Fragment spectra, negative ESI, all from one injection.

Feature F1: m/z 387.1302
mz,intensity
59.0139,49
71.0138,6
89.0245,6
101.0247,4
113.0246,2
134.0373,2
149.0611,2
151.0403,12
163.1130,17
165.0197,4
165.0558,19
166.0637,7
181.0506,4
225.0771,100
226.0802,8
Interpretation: Ion C17H23O10-, likely [M-H]- of C17H24O10; structure open. CE 27.5.
Annotated peaks: 59.0139 C2H3O2- | 71.0138 C3H3O2- | 89.0245 C3H5O3- | 151.0403 C8H7O3- | 163.1130 C11H15O- | 165.0558 C9H9O3- | 181.0506 C9H9O4- | 225.0771 C11H13O5- (loss of C6H10O5)

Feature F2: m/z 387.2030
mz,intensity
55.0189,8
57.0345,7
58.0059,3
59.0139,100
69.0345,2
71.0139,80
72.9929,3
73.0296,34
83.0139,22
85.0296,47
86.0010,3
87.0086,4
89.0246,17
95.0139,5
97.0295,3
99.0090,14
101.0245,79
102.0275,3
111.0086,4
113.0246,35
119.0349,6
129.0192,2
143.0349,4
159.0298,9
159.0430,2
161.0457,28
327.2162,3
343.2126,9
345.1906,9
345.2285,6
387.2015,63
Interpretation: Ion C19H31O8-, likely [M-H]- of C19H32O8; structure open. CE 27.5.
Annotated peaks: 55.0189 C3H3O- | 57.0345 C3H5O- | 59.0139 C2H3O2- | 71.0139 C3H3O2- | 73.0296 C3H5O2- | 83.0139 C4H3O2- | 85.0296 C4H5O2- | 87.0086 C3H3O3- | 89.0246 C3H5O3- | 95.0139 C5H3O2- | 99.0090 C4H3O3- | 101.0245 C4H5O3- | 113.0246 C5H5O3- | 119.0349 C4H7O4- | 159.0298 C6H7O5- | 161.0457 C6H9O5- | 343.2126 C18H31O6- (loss of CO2) | 387.2015 C19H31O8- precursor

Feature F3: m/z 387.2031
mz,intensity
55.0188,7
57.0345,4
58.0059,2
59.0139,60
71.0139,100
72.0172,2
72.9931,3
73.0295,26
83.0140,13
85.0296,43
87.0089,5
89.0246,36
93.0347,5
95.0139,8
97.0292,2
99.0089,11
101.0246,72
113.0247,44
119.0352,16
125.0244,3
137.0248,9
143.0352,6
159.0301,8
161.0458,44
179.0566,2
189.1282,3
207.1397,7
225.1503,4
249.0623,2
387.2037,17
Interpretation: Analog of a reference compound (CC(O)C=CC1C(C)C(OC2OC(CO)C(O)C(O)C2O)C(O)CC1(C)C); mass difference -2.0157, -H2. 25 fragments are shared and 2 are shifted. Likely C19H32O8, observed as [M-H]-. Treat the relationship as a lead only. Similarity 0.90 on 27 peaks. CE 27.5.
Annotated peaks: 55.0188 C3H3O- | 57.0345 C3H5O- | 59.0139 C2H3O2- | 71.0139 C3H3O2- | 72.9931 C2HO3- | 73.0295 C3H5O2- | 83.0140 C4H3O2- | 85.0296 C4H5O2- | 87.0089 C3H3O3- | 89.0246 C3H5O3- | 95.0139 C5H3O2- | 97.0292 C5H5O2- | 99.0089 C4H3O3- | 101.0246 C4H5O3- | 113.0247 C5H5O3- | 119.0352 C4H7O4- | 125.0244 C6H5O3- | 143.0352 C6H7O4- | 159.0301 C6H7O5- | 161.0458 C6H9O5- | 189.1282 C13H17O- (loss of C6H14O7) | 207.1397 C13H19O2- (loss of C6H12O6) | 225.1503 C13H21O3- (loss of C6H10O5) | 387.2037 C19H31O8- precursor

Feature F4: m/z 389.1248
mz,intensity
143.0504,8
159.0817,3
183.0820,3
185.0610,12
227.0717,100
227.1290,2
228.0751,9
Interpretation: Piceid, C20H22O8, [M-H]-, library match (level 2). SMILES OCC1OC(Oc2cc(O)cc(C=Cc3ccc(O)cc3)c2)C(O)C(O)C1O Isomers are not excluded. CE 27.5.
Annotated peaks: 143.0504 C10H7O- | 159.0817 C11H11O- | 183.0820 C13H11O- | 185.0610 C12H9O2- | 227.0717 C14H11O3- (loss of C6H10O5)

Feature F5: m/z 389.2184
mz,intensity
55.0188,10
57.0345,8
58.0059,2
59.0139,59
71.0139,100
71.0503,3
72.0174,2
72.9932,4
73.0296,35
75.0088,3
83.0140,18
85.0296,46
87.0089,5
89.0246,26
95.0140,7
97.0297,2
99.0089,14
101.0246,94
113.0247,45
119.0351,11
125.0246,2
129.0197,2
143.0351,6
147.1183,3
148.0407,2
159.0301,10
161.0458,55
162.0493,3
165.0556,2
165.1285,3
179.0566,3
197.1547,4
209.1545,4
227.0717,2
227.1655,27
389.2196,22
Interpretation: Ion formula C19H33O8-; adduct and structure open. Class: Prenol lipids. CE 27.5.
Annotated peaks: 55.0188 C3H3O- | 57.0345 C3H5O- | 59.0139 C2H3O2- | 71.0139 C3H3O2- | 73.0296 C3H5O2- | 83.0140 C4H3O2- | 85.0296 C4H5O2- | 87.0089 C3H3O3- | 89.0246 C3H5O3- | 95.0140 C5H3O2- | 99.0089 C4H3O3- | 101.0246 C4H5O3- | 113.0247 C5H5O3- | 119.0351 C4H7O4- | 143.0351 C6H7O4- | 159.0301 C6H7O5- | 161.0458 C6H9O5- | 197.1547 C12H21O2- (loss of C7H12O6) | 227.1655 C13H23O3- (loss of C6H10O5) | 389.2196 C19H33O8- precursor

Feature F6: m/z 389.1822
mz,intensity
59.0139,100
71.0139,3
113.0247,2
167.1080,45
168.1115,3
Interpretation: Ion formula C18H29O9-; adduct and structure open. CE 27.5.
Annotated peaks: 59.0139 C2H3O2- | 167.1080 C10H15O2-

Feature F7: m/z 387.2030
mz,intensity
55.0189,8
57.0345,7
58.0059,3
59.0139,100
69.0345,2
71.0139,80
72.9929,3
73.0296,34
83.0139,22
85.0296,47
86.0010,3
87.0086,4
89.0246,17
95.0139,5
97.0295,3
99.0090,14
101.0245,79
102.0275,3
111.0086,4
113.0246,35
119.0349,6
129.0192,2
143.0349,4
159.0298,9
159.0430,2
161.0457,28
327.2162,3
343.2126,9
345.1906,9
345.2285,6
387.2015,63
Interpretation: Ion C19H31O8-, likely [M-H]- of C19H32O8; structure open. CE 27.5.
Annotated peaks: 55.0189 C3H3O- | 57.0345 C3H5O- | 59.0139 C2H3O2- | 71.0139 C3H3O2- | 73.0296 C3H5O2- | 83.0139 C4H3O2- | 85.0296 C4H5O2- | 87.0086 C3H3O3- | 89.0246 C3H5O3- | 95.0139 C5H3O2- | 99.0090 C4H3O3- | 101.0245 C4H5O3- | 113.0246 C5H5O3- | 119.0349 C4H7O4- | 159.0298 C6H7O5- | 161.0457 C6H9O5- | 343.2126 C18H31O6- (loss of CO2) | 387.2015 C19H31O8- precursor

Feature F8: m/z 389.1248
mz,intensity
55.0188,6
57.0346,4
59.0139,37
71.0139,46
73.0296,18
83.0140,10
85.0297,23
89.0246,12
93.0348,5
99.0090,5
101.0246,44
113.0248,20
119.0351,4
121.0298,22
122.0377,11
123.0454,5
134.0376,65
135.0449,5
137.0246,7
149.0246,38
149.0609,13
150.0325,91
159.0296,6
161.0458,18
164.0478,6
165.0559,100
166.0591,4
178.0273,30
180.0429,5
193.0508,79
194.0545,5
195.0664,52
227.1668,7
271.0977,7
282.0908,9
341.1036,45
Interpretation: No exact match. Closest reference: 3-methoxy-4-[2-methoxy-4-(1,2,3-trihydroxypropyl)phenoxy]benzoic acid, COc1cc(C(=O)O)ccc1Oc1ccc(C(O)C(O)CO)cc1OC ([M-H]- 363.1085), shifted by +26.0157 (+C2H2). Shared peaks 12, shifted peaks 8. So [M-H]- of C20H22O8. Treat the relationship as a lead only. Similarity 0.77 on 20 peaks. CE 27.5.
Annotated peaks: 93.0348 C6H5O- | 121.0298 C7H5O2- | 122.0377 C7H6O2-• | 123.0454 C7H7O2- | 134.0376 C8H6O2-• | 135.0449 C8H7O2- | 149.0246 C8H5O3- | 149.0609 C9H9O2- | 150.0325 C8H6O3-• | 165.0559 C9H9O3- | 178.0273 C9H6O4-• | 193.0508 C10H9O4- (loss of C10H12O4) | 195.0664 C10H11O4- (loss of C10H10O4) | 271.0977 C16H15O4- (loss of C4H6O4) | 341.1036 C19H17O6- (loss of CH4O2)

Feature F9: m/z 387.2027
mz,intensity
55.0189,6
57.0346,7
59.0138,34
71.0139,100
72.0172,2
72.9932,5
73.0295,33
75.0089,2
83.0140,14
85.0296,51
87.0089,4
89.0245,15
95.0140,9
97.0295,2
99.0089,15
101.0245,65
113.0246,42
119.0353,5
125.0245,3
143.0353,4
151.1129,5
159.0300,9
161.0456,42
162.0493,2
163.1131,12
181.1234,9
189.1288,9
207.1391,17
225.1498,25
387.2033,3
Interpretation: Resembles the [M-H]- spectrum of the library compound (CC(O)C=CC1C(C)C(OC2OC(CO)C(O)C(O)C2O)C(O)CC1(C)C, m/z 389.2181); the precursor differs by -H2. (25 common, 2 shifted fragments) Formula C19H32O8, [M-H]-. The formula is firmer than the structure. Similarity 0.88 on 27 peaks. CE 27.5.
Annotated peaks: 55.0189 C3H3O- | 57.0346 C3H5O- | 59.0138 C2H3O2- | 71.0139 C3H3O2- | 72.9932 C2HO3- | 73.0295 C3H5O2- | 75.0089 C2H3O3- | 83.0140 C4H3O2- | 85.0296 C4H5O2- | 87.0089 C3H3O3- | 89.0245 C3H5O3- | 95.0140 C5H3O2- | 97.0295 C5H5O2- | 99.0089 C4H3O3- | 101.0245 C4H5O3- | 113.0246 C5H5O3- | 119.0353 C4H7O4- | 125.0245 C6H5O3- | 143.0353 C6H7O4- | 159.0300 C6H7O5- | 161.0456 C6H9O5- | 189.1288 C13H17O- (loss of C6H14O7) | 207.1391 C13H19O2- (loss of C6H12O6) | 225.1498 C13H21O3- (loss of C6H10O5) | 387.2033 C19H31O8- precursor

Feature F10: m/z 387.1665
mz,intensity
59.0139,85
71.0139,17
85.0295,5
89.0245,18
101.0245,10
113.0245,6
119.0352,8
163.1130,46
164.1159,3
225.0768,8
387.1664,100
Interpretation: Ion C18H27O9-, likely [M-H]- of C18H28O9; structure open. Class: Fatty Acyls. CE 27.5.
Possible structures for C18H28O9 [M-H]- (probability): 12:4+3O fatty acyl hexoside, O=C(O)CC1CCC(=O)C1CC=CCCOC1OC(CO)C(O)C(O)C1O, p=0.30 | CC=CC(CC1C(=O)CCC1CC(=O)O)OC1OC(CO)C(O)C(O)C1O, p=0.07 | beta-Glucopyranosyl-11-hydroxyjasmonic acid, CC(C=CCC1C(=O)CCC1CC(=O)O)OC1OC(CO)C(O)C(O)C1O, p=0.05 | O=C(O)CC1CCC(=O)C1CC=CCCOC1C(CO)OC(O)C(O)C1O, p=0.04 | CCC=CCC1C(=O)CC(OC2OC(CO)C(O)C(O)C2O)C1CC(=O)O, p=0.04 | something else, p=0.50
Annotated peaks: 59.0139 C2H3O2- | 71.0139 C3H3O2- | 85.0295 C4H5O2- | 89.0245 C3H5O3- | 101.0245 C4H5O3- | 113.0245 C5H5O3- | 119.0352 C4H7O4- | 163.1130 C11H15O- | 225.0768 C11H13O5- (loss of C7H14O4) | 387.1664 C18H27O9- precursor

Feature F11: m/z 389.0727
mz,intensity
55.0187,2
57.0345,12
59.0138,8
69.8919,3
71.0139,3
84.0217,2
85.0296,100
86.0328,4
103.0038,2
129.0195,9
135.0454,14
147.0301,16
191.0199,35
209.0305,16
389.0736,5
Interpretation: Ion C15H17O12-, likely [M-H]- of C15H18O12; structure open. CE 27.5.
Possible structures for C15H18O12 [M-H]- (probability): COc1cc(C(=O)OC(C(=O)O)C(O)C(O)C(O)C(=O)O)cc(OC)c1O (in silico), p=0.21 | something else, p=0.79
Annotated peaks: 57.0345 C3H5O- | 59.0138 C2H3O2- | 85.0296 C4H5O2- | 129.0195 C5H5O4- | 135.0454 C8H7O2- | 147.0301 C5H7O5- | 191.0199 C6H7O7- (loss of C9H10O5) | 209.0305 C6H9O8- (loss of C9H8O4) | 389.0736 C15H17O12- precursor

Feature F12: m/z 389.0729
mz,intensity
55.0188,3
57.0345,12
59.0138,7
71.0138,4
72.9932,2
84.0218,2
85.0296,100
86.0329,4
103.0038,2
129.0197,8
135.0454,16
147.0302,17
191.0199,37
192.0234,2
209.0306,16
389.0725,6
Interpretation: Ion C15H17O12-, likely [M-H]- of C15H18O12; structure open. Class: Organooxygen compounds. CE 27.5.
Possible structures for C15H18O12 [M-H]- (probability): COc1cc(C(=O)OC(C(=O)O)C(O)C(O)C(O)C(=O)O)cc(OC)c1O (in silico), p=0.21 | something else, p=0.79
Annotated peaks: 57.0345 C3H5O- | 59.0138 C2H3O2- | 85.0296 C4H5O2- | 129.0197 C5H5O4- | 135.0454 C8H7O2- | 147.0302 C5H7O5- | 191.0199 C6H7O7- (loss of C9H10O5) | 209.0306 C6H9O8- (loss of C9H8O4) | 389.0725 C15H17O12- precursor

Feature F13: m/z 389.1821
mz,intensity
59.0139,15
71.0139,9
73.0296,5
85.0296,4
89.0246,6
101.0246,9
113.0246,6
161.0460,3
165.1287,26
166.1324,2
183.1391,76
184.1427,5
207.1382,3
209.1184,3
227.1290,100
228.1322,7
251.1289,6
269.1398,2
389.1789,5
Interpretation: Ion C18H29O9-, likely [M-H]- of C18H30O9; structure open. CE 27.5.
Annotated peaks: 59.0139 C2H3O2- | 71.0139 C3H3O2- | 73.0296 C3H5O2- | 85.0296 C4H5O2- | 89.0246 C3H5O3- | 101.0246 C4H5O3- | 113.0246 C5H5O3- | 165.1287 C11H17O- | 183.1391 C11H19O2- | 227.1290 C12H19O4- (loss of C6H10O5) | 251.1289 C14H19O4- (loss of C4H10O5) | 389.1789 C18H29O9- precursor

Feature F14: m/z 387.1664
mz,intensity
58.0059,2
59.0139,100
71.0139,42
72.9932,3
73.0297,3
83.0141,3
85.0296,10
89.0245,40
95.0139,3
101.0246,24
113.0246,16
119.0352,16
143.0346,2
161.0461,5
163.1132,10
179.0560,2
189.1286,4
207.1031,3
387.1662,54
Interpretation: Ion C18H27O9-, likely [M-H]- of C18H28O9; structure open. Class: Fatty Acyls. CE 27.5.
Possible structures for C18H28O9 [M-H]- (probability): 12:4+3O fatty acyl hexoside, O=C(O)CC1CCC(=O)C1CC=CCCOC1OC(CO)C(O)C(O)C1O, p=0.30 | CC=CC(CC1C(=O)CCC1CC(=O)O)OC1OC(CO)C(O)C(O)C1O, p=0.07 | beta-Glucopyranosyl-11-hydroxyjasmonic acid, CC(C=CCC1C(=O)CCC1CC(=O)O)OC1OC(CO)C(O)C(O)C1O, p=0.05 | O=C(O)CC1CCC(=O)C1CC=CCCOC1C(CO)OC(O)C(O)C1O, p=0.04 | CCC=CCC1C(=O)CC(OC2OC(CO)C(O)C(O)C2O)C1CC(=O)O, p=0.04 | something else, p=0.50
Annotated peaks: 59.0139 C2H3O2- | 71.0139 C3H3O2- | 85.0296 C4H5O2- | 89.0245 C3H5O3- | 101.0246 C4H5O3- | 113.0246 C5H5O3- | 119.0352 C4H7O4- | 161.0461 C6H9O5- | 163.1132 C11H15O- | 387.1662 C18H27O9- precursor

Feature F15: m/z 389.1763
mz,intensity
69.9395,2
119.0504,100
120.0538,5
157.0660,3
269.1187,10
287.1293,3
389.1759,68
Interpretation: Ion C25H25O4-, likely [M-H]- of C25H26O4; structure open. CE 27.5.
Annotated peaks: 119.0504 C8H7O- | 269.1187 C17H17O3- (loss of C8H8O) | 389.1759 C25H25O4- precursor

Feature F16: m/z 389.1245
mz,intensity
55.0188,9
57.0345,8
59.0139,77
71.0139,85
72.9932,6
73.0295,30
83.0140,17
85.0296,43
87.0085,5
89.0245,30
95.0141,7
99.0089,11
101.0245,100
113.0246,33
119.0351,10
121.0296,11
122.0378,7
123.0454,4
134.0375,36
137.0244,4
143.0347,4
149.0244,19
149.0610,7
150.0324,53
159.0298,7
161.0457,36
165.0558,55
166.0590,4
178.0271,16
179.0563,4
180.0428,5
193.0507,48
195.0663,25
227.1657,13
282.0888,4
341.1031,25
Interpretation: Ion formula C20H21O8-; adduct and structure open. CE 27.5.
Annotated peaks: 55.0188 C3H3O- | 57.0345 C3H5O- | 59.0139 C2H3O2- | 71.0139 C3H3O2- | 72.9932 C2HO3- | 73.0295 C3H5O2- | 83.0140 C4H3O2- | 85.0296 C4H5O2- | 87.0085 C3H3O3- | 89.0245 C3H5O3- | 95.0141 C5H3O2- | 99.0089 C4H3O3- | 101.0245 C4H5O3- | 113.0246 C5H5O3- | 119.0351 C4H7O4- | 121.0296 C7H5O2- | 134.0375 C8H6O2-• | 143.0347 C6H7O4- | 149.0244 C8H5O3- | 149.0610 C9H9O2- | 150.0324 C8H6O3-• | 159.0298 C6H7O5- | 161.0457 C6H9O5- | 165.0558 C9H9O3- | 178.0271 C9H6O4-• | 193.0507 C10H9O4- (loss of C10H12O4) | 195.0663 C10H11O4- (loss of C10H10O4) | 341.1031 C19H17O6- (loss of CH4O2)

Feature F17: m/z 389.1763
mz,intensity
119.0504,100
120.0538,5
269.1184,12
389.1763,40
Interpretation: Ion C25H25O4-, likely [M-H]- of C25H26O4; structure open. CE 27.5.
Annotated peaks: 119.0504 C8H7O- | 269.1184 C17H17O3- (loss of C8H8O) | 389.1763 C25H25O4- precursor

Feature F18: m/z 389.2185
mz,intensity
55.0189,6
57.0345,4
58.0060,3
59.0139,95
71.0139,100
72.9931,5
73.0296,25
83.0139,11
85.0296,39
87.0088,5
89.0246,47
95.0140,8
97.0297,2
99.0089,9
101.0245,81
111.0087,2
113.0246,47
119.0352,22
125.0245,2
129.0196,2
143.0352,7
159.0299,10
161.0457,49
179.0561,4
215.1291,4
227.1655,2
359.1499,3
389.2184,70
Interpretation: Ion C19H33O8-, likely [M-H]- of C19H34O8; structure open. CE 27.5.
Annotated peaks: 55.0189 C3H3O- | 57.0345 C3H5O- | 59.0139 C2H3O2- | 71.0139 C3H3O2- | 72.9931 C2HO3- | 73.0296 C3H5O2- | 83.0139 C4H3O2- | 85.0296 C4H5O2- | 87.0088 C3H3O3- | 89.0246 C3H5O3- | 95.0140 C5H3O2- | 99.0089 C4H3O3- | 101.0245 C4H5O3- | 113.0246 C5H5O3- | 119.0352 C4H7O4- | 143.0352 C6H7O4- | 159.0299 C6H7O5- | 161.0457 C6H9O5- | 215.1291 C11H19O4- (loss of C8H14O4) | 389.2184 C19H33O8- precursor

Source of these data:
Study organism: Rhynchosia volubilis
Acquired on: Q Exactive
Dataset: Reference metabolome of Rhynchosia volubilis, several tissues, redundant spectra removed
